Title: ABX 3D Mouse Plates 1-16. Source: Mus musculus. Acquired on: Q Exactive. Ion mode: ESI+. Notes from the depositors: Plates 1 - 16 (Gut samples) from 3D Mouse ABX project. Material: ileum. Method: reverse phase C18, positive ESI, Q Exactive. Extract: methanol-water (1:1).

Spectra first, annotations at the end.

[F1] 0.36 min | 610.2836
[110.0715, 100] [C5H8N3+]; [70.0654, 22] [C4H8N+]; [215.1406, 20]; [396.1498, 14] [C13H24N4O10+•]; [378.1411, 10]; [156.0772, 8] [C6H10N3O2+]; [102.0553, 4]; [235.1191, 3]; [610.2798, 3] [C26H40N7O10+ precursor]; [84.0446, 3]; [295.1069, 3]; [316.1767, 3]; [187.1443, 2]; [112.0868, 2]
[F2] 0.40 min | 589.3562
[159.1130, 100] [C7H15N2O2+]; [589.3571, 93] [C26H49N6O9+ precursor]; [84.0810, 64] [C5H10N+]; [72.0811, 37] [C4H10N+]; [187.1075, 32] [C8H15N2O3+]; [129.1024, 25] [C6H13N2O+]; [85.0649, 19] [C5H9O+]; [490.2866, 16] [C21H40N5O8+ (loss of C5H9NO)]; [102.0915, 16] [C5H12NO+]; [86.0966, 14] [C5H12N+]; [114.0915, 12] [C6H12NO+]; [70.0655, 12] [C4H8N+]; [130.0863, 11] [C6H12NO2+]; [375.2610, 11] [C17H35N4O5+]; [87.0555, 11] [C3H7N2O+]; [227.1032, 10] [C10H15N2O4+]; [245.1148, 9] [C11H13N6O+]; [344.1830, 9] [C15H26N3O6+]; [101.0711, 5] [C4H9N2O+]; [147.1129, 4] [C6H15N2O2+]; [60.0813, 4] [C3H10N+]; [97.0286, 4] [C5H5O2+]; [84.0450, 4]; [102.0556, 4]; [199.1083, 3]; [74.0604, 3]; [60.0448, 3]; [159.0778, 3]; [110.0713, 3]; [112.0504, 3]; [226.1175, 3]; [472.2769, 3]; [186.1261, 3]; [118.0864, 3]; [233.1141, 2]; [273.3307, 2]
[F3] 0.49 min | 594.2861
[594.2866, 100] [C24H41N7NaO9+ precursor]; [336.1642, 22]; [382.1706, 18] [C14H25N5NaO6+]; [550.2595, 15] [C22H37N7NaO8+ (loss of C2H4O)]; [497.2347, 13]; [380.1910, 13]; [451.2281, 10] [C18H32N6NaO6+]; [407.2018, 10]; [426.1982, 10]; [453.2074, 6] [C17H30N6NaO7+]; [70.0655, 6] [C4H8N+]; [110.0713, 6] [C5H8N3+]; [212.0644, 6] [C6H11N3NaO4+]; [165.1001, 5] [C7H14N2NaO+]; [211.0802, 5] [C6H12N4NaO3+]; [86.0964, 5] [C5H12N+]; [72.0811, 5] [C4H10N+]; [84.0810, 5] [C5H10N+]; [129.1028, 5] [C6H13N2O+]; [256.0911, 4] [C8H15N3NaO5+]; [102.0550, 4] [C4H8NO2+]; [147.1127, 4] [C6H15N2O2+]; [120.0812, 3] [C8H10N+]; [298.1603, 3]; [84.0449, 3] [C4H6NO+]; [289.0565, 3]; [458.3297, 3]; [202.0815, 3]; [171.9823, 3]
[F4] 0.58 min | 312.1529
[70.0655, 100] [C4H8N+]; [169.1339, 64] [C9H17N2O+]; [312.1533, 61] [C12H23N3NaO5+ precursor]; [136.0757, 37] [C8H10NO+]; [199.0694, 37] [C6H12N2NaO4+]; [197.1285, 33] [C10H17N2O2+]; [72.0812, 29] [C4H10N+]; [116.0708, 27] [C5H10NO2+]; [110.0715, 22] [C5H8N3+]; [84.0447, 22] [C4H6NO+]; [120.0808, 16] [C8H10N+]; [84.0810, 16] [C5H10N+]; [165.0547, 15] [C9H9O3+]; [129.1025, 15] [C6H13N2O+]; [270.1451, 14] [C12H20N3O4+ (loss of H3NaO)]; [86.0967, 14] [C5H12N+]; [182.0818, 13] [C9H12NO3+]; [215.1394, 13] [C10H19N2O3+ (loss of C2H4NNaO2)]; [224.1398, 4]; [147.1138, 4]; [102.0552, 4]; [147.0451, 4]; [115.0861, 3]; [144.1031, 3]; [96.9455, 3]; [51.0178, 2]
[F5] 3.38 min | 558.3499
[72.0812, 100] [C4H10N+]; [86.0965, 98] [C5H12N+]; [201.1236, 87] [C9H17N2O3+]; [229.1181, 73] [C10H17N2O4+]; [70.0656, 48] [C4H8N+]; [328.1859, 41] [C15H26N3O5+]; [84.0811, 29] [C5H10N+]; [129.1026, 28] [C6H13N2O+]; [120.0813, 21] [C8H10N+]; [84.0445, 19] [C4H6NO+]; [74.0605, 10] [C3H8NO+]; [136.0762, 10] [C8H10NO+]; [110.0718, 8] [C5H8N3+]; [171.1488, 7] [C9H19N2O+]; [102.0554, 7] [C4H8NO2+]; [539.8902, 6]; [231.1707, 6] [C11H23N2O3+]; [56.0499, 6] [C3H6N+]; [87.0998, 6]; [101.0708, 5] [C4H9N2O+]; [215.1408, 5]; [92.8590, 5]; [84.9037, 5]; [68.0088, 4]
[F6] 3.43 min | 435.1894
[435.1905, 100] [C23H28N2NaO5+ precursor]; [86.0966, 22] [C5H12N+]; [70.0654, 11] [C4H8N+]; [120.0809, 5] [C8H10N+]; [72.0813, 4] [C4H10N+]; [84.0809, 3] [C5H10N+]; [62.9724, 2]
[F7] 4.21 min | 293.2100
[293.2108, 100] [C18H29O3+ precursor]; [81.0702, 51] [C6H9+]; [275.2007, 38] [C18H27O2+ (loss of H2O)]; [67.0547, 33] [C5H7+]; [95.0857, 32] [C7H11+]; [93.0700, 27] [C7H9+]; [121.1013, 13] [C9H13+]; [109.1010, 12] [C8H13+]; [79.0544, 11] [C6H7+]; [135.1167, 10] [C10H15+]; [167.1068, 10]; [149.0973, 10] [C10H13O+]; [91.0543, 9] [C7H7+]; [153.0915, 9]; [83.0858, 9] [C6H11+]; [123.1176, 8] [C9H15+]; [71.0496, 7] [C4H7O+]; [55.0549, 7] [C4H7+]; [105.0700, 7] [C8H9+]; [271.7135, 7]; [151.1116, 6] [C10H15O+]; [146.0072, 6]; [229.1969, 6]; [97.1015, 6] [C7H13+]; [69.0701, 6] [C5H9+]; [150.1588, 6]; [97.9921, 5]
[F8] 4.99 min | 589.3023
[180.1021, 100] [C10H14NO2+]; [301.1547, 57] [C17H21N2O3+]; [122.0601, 13] [C7H8NO+]; [343.1664, 9] [C19H23N2O4+]; [466.2346, 8] [C26H32N3O5+]; [344.1708, 6]; [181.1055, 5]; [302.1586, 5]; [164.0709, 5] [C9H10NO2+]; [86.0966, 5] [C5H12N+]; [72.0812, 4]; [84.0812, 3]; [120.0808, 3]
[F9] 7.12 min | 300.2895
[62.0606, 100] [C2H8NO+]; [300.2908, 17] [C18H38NO2+ precursor]; [57.0704, 11] [C4H9+]; [283.2630, 8] [C18H35O2+ (loss of NH3)]; [71.0860, 7] [C5H11+]; [165.0632, 5]; [94.9182, 4]; [182.2124, 4]; [87.0919, 4]
[F10] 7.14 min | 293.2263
[81.0702, 100] [C6H9+]; [95.0857, 87] [C7H11+]; [67.0547, 66] [C5H7+]; [109.1013, 51] [C8H13+]; [293.2254, 41] [C22H29+ precursor]; [123.1170, 28] [C9H15+]; [121.1014, 18] [C9H13+]; [137.1326, 16] [C10H17+]; [173.1326, 14] [C13H17+]; [261.2216, 13]; [159.1168, 12] [C12H15+]; [107.0857, 11] [C8H11+]; [135.1170, 11] [C10H15+]; [69.0702, 11] [C5H9+]; [131.0856, 10] [C10H11+]; [243.2108, 10] [C18H27+ (loss of C4H2)]; [93.0702, 10] [C7H9+]; [223.1486, 9] [C17H19+ (loss of C5H10)]; [79.0545, 8] [C6H7+]; [119.0858, 8] [C9H11+]; [163.1116, 8]; [133.1010, 7] [C10H13+]; [83.0857, 7] [C6H11+]; [237.1642, 7] [C18H21+ (loss of C4H8)]; [161.1327, 7] [C12H17+]; [149.1328, 7] [C11H17+]; [251.1803, 6] [C19H23+ (loss of C3H6)]; [177.1276, 6]; [211.1490, 4] [C16H19+ (loss of C6H10)]; [195.1172, 4]; [55.0547, 4]; [209.1329, 4]; [163.1488, 4]; [151.1482, 4]; [183.1171, 4]; [149.0970, 3]
[F11] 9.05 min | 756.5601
[756.5641, 100] [C40H79NNaO10+ precursor]; [59.0497, 44] [C3H7O+]; [117.0911, 10] [C6H13O2+]; [87.0440, 6] [C4H7O2+]; [57.0340, 6] [C3H5O+]; [697.9875, 5]; [60.0531, 4]; [54.0266, 3]; [54.9219, 3]

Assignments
F1 (610.2836): Likely formula C26H39N7O10 ([M+H]+, ion C26H40N7O10+). Estimated probability 0.95.
Structure candidates for C26H39N7O10 [M+H]+, most likely first: CC(C)C(NC(=O)C1CCCN1C(=O)C(Cc1cnc[nH]1)NC(=O)C(CCC(=O)O)NC(=O)C(N)CCC(=O)O)C(=O)O (in silico) (0.20); not listed (0.80)
F2 (589.3562): Composition C26H49N6O9+; not identified further. Another ion of the same compound would help confirm this.
F3 (594.2861): Likely formula C24H41N7O9 ([M+Na]+, ion C24H41N7NaO9+).
F4 (312.1529): Likely formula C12H23N3O5 ([M+Na]+, ion C12H23N3NaO5+). Another ion of the same compound would help confirm this. Estimated probability 0.92.
F5 (558.3499): Likely formula C26H47N5O8 ([M+H]+, ion C26H48N5O8+). Class: Carboxylic acids and derivatives. Estimated probability 0.95.
F6 (435.1894): Likely formula C23H28N2O5 ([M+Na]+, ion C23H28N2NaO5+). Another ion of the same compound would help confirm this. Estimated probability 0.92.
F7 (293.2100): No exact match. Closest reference: FA 18:2;O ([M+H-H2O]+ 279.2319), shifted by +13.9793 (+O -H2). 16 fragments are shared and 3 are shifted. That gives C18H29O3+. The formula is firmer than the structure.
F8 (589.3023): Likely formula C33H40N4O6 ([M+H]+, ion C33H41N4O6+). Class: Tetrapyrroles and derivatives.
Structure candidates for C33H40N4O6 [M+H]+, most likely first: C=CC1=C(C)C(Cc2[nH]c(Cc3[nH]c(CC4NC(=O)C(C)=C4C=C)c(C)c3CCC(=O)O)c(CCC(=O)O)c2C)NC1=O (0.23); CCC1=C(C)C(=O)NC1=Cc1[nH]c(Cc2[nH]c(C=C3NC(=O)C(C)=C3CC)c(C)c2CCC(=O)O)c(CCC(=O)O)c1C (0.03); C=CC1=C(C)C(Cc2[nH]c(Cc3[nH]c(CC4NC(=O)C(C=C)=C4C)c(C)c3CCC(=O)O)c(CCC(=O)O)c2C)NC1=O (in silico) (0.03); not listed (0.71)
F9 (300.2895): Lipid: NAE 16:0 (C18H37NO2, [M+H]+). Branching and the place of the chain on the backbone are not determined.
F10 (293.2263): Composition C22H29+; not identified further. Estimated probability 0.95.
Structure candidates for C22H30O [M+H-H2O]+, most likely first: Desogestrel, C#CC1(O)CCC2C3CCC4=CCCCC4C3C(=C)CC21CC (0.11); not listed (0.89)
F11 (756.5601): [M+Na]+ of HexCer 34:0;O4, C40H79NO10. Another ion of the same compound would help confirm this.
